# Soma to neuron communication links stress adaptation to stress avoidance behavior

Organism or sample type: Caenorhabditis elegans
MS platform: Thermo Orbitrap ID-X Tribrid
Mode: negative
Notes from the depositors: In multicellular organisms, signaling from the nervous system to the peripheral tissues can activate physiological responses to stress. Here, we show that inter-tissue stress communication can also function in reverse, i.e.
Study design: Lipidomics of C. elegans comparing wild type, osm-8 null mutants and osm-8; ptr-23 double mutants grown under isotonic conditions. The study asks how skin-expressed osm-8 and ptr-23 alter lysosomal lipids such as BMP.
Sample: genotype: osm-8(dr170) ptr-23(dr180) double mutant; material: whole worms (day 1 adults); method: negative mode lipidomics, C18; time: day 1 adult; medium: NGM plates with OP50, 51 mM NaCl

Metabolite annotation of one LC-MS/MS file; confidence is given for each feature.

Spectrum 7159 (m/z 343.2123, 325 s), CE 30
53.0565/22.4
59.0139/100.0 C2H3O2-
123.0602/30.3
258.1112/26.4 C12H18O6-•
Composition C18H31O6-; not identified further. Estimated probability 0.92.

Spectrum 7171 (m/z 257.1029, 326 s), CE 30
57.0346/49.1 C3H5O-
87.0087/44.1 C3H3O3- (C9H14O3 lost)
99.0453/48.9 C5H7O2- (C7H10O4 lost)
153.0919/44.6 C9H13O2- (C3H4O4 lost)
213.1140/37.9 C11H17O4- (CO2 lost)
257.1036/100.0 precursor
Composition C12H17O6-; not identified further. Estimated probability 0.97.

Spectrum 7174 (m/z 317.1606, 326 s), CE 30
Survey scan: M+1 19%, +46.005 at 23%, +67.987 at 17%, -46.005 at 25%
57.0344/21.3 C3H5O-
59.0139/100.0 C2H3O2-
87.0087/32.1 C3H3O3-
99.0452/38.9 C5H7O2-
113.0610/17.3 C6H9O2-
Composition C15H25O7-; not identified further. Estimated probability 0.92.

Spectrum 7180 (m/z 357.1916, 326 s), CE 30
57.0346/32.4 C3H5O-
59.0139/100.0 C2H3O2-
87.0091/48.5 C3H3O3-
99.0453/23.3 C5H7O2-
143.0716/46.8 C7H11O3-
337.3188/25.5
Composition C18H29O7-; not identified further. Estimated probability 0.99.

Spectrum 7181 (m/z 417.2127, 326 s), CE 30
59.0138/100.0 C2H3O2-
Composition C20H33O9-; not identified further. Estimated probability 0.97.

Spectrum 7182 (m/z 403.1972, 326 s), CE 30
59.0138/100.0 C2H3O2-
97.0660/23.9 C6H9O-
99.0448/33.7 C5H7O2-
113.0607/30.1 C6H9O2-
137.8654/21.7
183.9272/20.0
201.7996/19.9
Composition C19H31O9-; not identified further. Estimated probability 0.99.

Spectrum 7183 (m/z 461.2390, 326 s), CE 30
59.0138/100.0 C2H3O2-
97.0659/22.5 C6H9O-
99.0456/22.1 C5H7O2-
218.2589/15.2
Composition C22H37O10-; not identified further. Estimated probability 0.96.

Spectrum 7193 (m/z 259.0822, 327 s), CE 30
59.0139/55.5 C2H3O2-
73.0296/20.1 C3H5O2- (C8H10O5 lost)
87.0087/100.0 C3H3O3- (C8H12O4 lost)
259.0847/25.5 precursor
Composition C11H15O7-; not identified further. Estimated probability 0.99.

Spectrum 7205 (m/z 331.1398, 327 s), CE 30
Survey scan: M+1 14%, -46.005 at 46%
59.0138/100.0 C2H3O2-
87.0087/13.9 C3H3O3-
131.8798/6.8
189.8862/6.9
271.1186/13.8 C13H19O6- (C2H4O2 lost)
Composition C15H23O8-; not identified further. Estimated probability 0.99.

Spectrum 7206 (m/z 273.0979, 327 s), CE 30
59.0140/85.9 C2H3O2-
87.0089/67.5 C3H3O3- (C9H14O4 lost)
213.0775/100.0 C10H13O5- (C2H4O2 lost)
273.0984/67.8 precursor
Composition C12H17O7-; not identified further. Estimated probability 0.99.

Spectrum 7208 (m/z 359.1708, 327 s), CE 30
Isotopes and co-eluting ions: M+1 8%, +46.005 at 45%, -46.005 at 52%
59.0137/100.0 C2H3O2-
87.0087/12.9 C3H3O3-
97.0660/11.5 C6H9O-
112.9861/10.5
113.0596/11.0
175.9301/10.2
Composition C17H27O8-; not identified further. Estimated probability 0.99.

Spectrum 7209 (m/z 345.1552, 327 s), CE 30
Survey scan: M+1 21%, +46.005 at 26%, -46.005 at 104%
57.0347/27.3 C3H5O-
59.0139/100.0 C2H3O2-
87.0087/33.3 C3H3O3-
142.0587/14.5
221.0859/12.0
228.2050/15.6
242.1443/14.2
274.2577/13.1
345.1565/40.8 precursor
Composition C16H25O8-; not identified further. Estimated probability 0.97.

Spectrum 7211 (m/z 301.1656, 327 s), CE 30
59.0138/100.0 C2H3O2-
87.0085/21.4 C3H3O3-
93.1069/17.9
208.1543/19.5
Composition C15H25O6-; not identified further. Estimated probability 0.95.

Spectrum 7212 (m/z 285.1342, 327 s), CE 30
59.0139/100.0 C2H3O2-
87.0091/78.7 C3H3O3- (C11H18O3 lost)
285.1371/37.2 precursor
Composition C14H21O6-; not identified further. Estimated probability 0.98.

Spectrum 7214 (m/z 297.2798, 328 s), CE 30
59.0139/14.9 C2H3O2-
95.0063/12.4
97.0665/9.8 C6H9O-
297.2812/100.0 precursor
Composition C19H37O2-; not identified further. Estimated probability 0.96.

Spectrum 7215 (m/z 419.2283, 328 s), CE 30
57.0347/24.4 C3H5O-
59.0139/100.0 C2H3O2-
87.0089/25.2 C3H3O3-
97.0660/40.0 C6H9O-
111.9065/22.1
113.0609/36.6 C6H9O2-
120.8513/22.1
167.8325/19.4
244.0386/24.4
352.6598/25.0
Composition C20H35O9-; not identified further. Estimated probability 0.94.

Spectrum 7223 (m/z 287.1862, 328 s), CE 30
59.0138/100.0 C2H3O2-
87.0091/6.0 C3H3O3-
99.0458/4.7 C5H7O2- (C10H20O3 lost)
185.9635/7.1
203.9740/11.9
227.9738/15.8
Composition C15H27O5-; not identified further. This ion alone may not settle the call. Estimated probability 0.92.

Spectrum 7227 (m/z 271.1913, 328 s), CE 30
57.0344/41.4 C3H5O-
59.0139/35.8 C2H3O2-
87.0091/55.3 C3H3O3- (C12H24O lost)
131.0347/36.9 C5H7O4- (C10H20 lost)
183.1026/33.3 C10H15O3- (C5H12O lost)
213.1512/29.9
271.1922/100.0 precursor
Composition C15H27O4-; not identified further. Estimated probability 0.97.

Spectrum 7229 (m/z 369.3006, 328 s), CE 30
59.0138/59.4 C2H3O2-
83.0501/30.1 C5H7O-
87.0086/44.4 C3H3O3-
99.0092/41.8 C4H3O3-
278.1285/29.6
369.3004/100.0 precursor
Composition C22H41O4-; not identified further. Estimated probability 1.00.

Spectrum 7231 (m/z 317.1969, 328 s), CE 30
57.0347/20.7 C3H5O-
59.0138/100.0 C2H3O2-
75.9726/11.7
84.9653/11.5
87.0089/32.8 C3H3O3-
99.0451/62.9 C5H7O2-
113.0608/22.6 C6H9O2-
143.0704/17.2 C7H11O3- (C9H18O3 lost)
235.9743/16.6
257.1025/12.7
317.1997/34.4 precursor
Composition C16H29O6-; not identified further. Estimated probability 0.98.

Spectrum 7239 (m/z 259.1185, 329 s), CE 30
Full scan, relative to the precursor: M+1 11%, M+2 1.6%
57.0346/21.3 C3H5O-
59.0139/43.5 C2H3O2-
87.0086/97.3 C3H3O3- (C9H16O3 lost)
99.0453/19.4 C5H7O2- (C7H12O4 lost)
111.0820/13.9 C7H11O- (C5H8O5 lost)
143.0716/23.1 C7H11O3- (C5H8O3 lost)
259.1195/100.0 precursor
Composition C12H19O6-; not identified further. Estimated probability 1.00.

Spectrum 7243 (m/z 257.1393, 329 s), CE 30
57.0348/26.7 C3H5O-
87.0091/42.2 C3H3O3- (C10H18O2 lost)
87.0455/22.7 C4H7O2- (C9H14O3 lost)
137.0614/27.6 C8H9O2- (C5H12O3 lost)
153.0922/33.1 C9H13O2- (C4H8O3 lost)
213.1147/35.0
257.1398/100.0 precursor
Composition C13H21O5-; not identified further. Estimated probability 1.00.

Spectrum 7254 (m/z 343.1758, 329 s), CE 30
59.0139/100.0 C2H3O2-
84.0538/29.8
87.0086/46.2 C3H3O3-
283.2659/44.0
Composition C17H27O7-; not identified further. Estimated probability 0.99.

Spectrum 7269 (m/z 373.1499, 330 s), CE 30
59.0139/100.0 C2H3O2-
73.0300/19.5 C3H5O2-
87.0092/34.0 C3H3O3-
113.0614/16.2 C6H9O2-
143.0724/18.7
Composition C17H25O9-; not identified further. Estimated probability 0.98.

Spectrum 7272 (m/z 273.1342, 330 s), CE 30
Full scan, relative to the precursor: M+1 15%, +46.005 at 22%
59.0139/91.2 C2H3O2-
87.0089/41.8 C3H3O3- (C10H18O3 lost)
113.0606/17.2 C6H9O2- (C7H12O4 lost)
169.0869/23.1 C9H13O3- (C4H8O3 lost)
213.0780/70.8
269.6989/18.4
273.1353/100.0 precursor
Composition C13H21O6-; not identified further. Estimated probability 1.00.

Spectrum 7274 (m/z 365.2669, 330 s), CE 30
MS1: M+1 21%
59.0140/15.8 C2H3O2-
269.2496/4.2
283.2640/100.0 C18H35O2- (C2H3NaO2 lost)
365.2672/17.5 precursor
Composition C20H38NaO4-; not identified further. This ion alone may not settle the call. Estimated probability 0.91.

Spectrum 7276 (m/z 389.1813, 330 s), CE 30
59.0138/100.0 C2H3O2-
87.0091/9.9 C3H3O3-
97.0656/5.9 C6H9O-
120.9007/4.8
185.0153/5.1
Composition C18H29O9-; not identified further. Estimated probability 0.98.

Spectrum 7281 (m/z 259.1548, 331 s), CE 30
59.0140/47.1 C2H3O2-
87.0086/100.0 C3H3O3- (C10H20O2 lost)
90.0225/13.6
99.0452/24.0 C5H7O2- (C8H16O3 lost)
104.9497/14.7
143.0714/18.0 C7H11O3- (C6H12O2 lost)
259.1546/41.6 precursor
Composition C13H23O5-; not identified further. Estimated probability 1.00.

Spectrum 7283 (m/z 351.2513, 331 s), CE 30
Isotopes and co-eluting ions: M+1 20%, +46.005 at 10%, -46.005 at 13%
59.0139/22.4 C2H3O2-
79.0546/6.4 C6H7-
269.2483/100.0 C17H33O2- (C2H3NaO2 lost)
322.3843/9.1
351.2499/15.9 precursor
Composition C19H36NaO4-; not identified further. This ion alone may not settle the call. Estimated probability 0.96.

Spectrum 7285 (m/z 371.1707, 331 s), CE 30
59.0138/100.0 C2H3O2-
68.8825/22.5
87.0086/35.0 C3H3O3-
113.8740/25.6
143.0718/29.5 C7H11O3-
322.7983/21.4
Composition C18H27O8-; not identified further. Estimated probability 0.98.
